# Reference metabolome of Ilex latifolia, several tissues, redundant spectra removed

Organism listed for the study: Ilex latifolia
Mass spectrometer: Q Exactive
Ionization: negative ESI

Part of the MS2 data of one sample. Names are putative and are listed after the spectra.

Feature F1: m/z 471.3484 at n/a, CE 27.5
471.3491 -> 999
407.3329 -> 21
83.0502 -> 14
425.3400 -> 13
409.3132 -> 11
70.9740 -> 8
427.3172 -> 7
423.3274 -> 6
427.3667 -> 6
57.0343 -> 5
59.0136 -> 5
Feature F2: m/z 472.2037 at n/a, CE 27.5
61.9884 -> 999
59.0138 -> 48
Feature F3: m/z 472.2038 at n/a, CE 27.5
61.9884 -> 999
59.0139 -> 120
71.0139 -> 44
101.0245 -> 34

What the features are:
F1 (471.3484): The ion is C30H47O4-.
Annotated peaks: 57.0343 = C3H5O-; 59.0136 = C2H3O2-; 83.0502 = C5H7O-; 407.3329 = C29H43O- (loss of CH2O2 + H2O); 409.3132 = C28H41O2- (loss of C2H6O2); 423.3274 = C29H43O2- (loss of CH4O2); 471.3491 = C30H47O4- (precursor)
F2 (472.2037): Level 4: C18H34NO13-.
Annotated peaks: 59.0138 = C2H3O2-
F3 (472.2038): Level 4: C18H34NO13-.
Annotated peaks: 59.0139 = C2H3O2-; 71.0139 = C3H3O2-
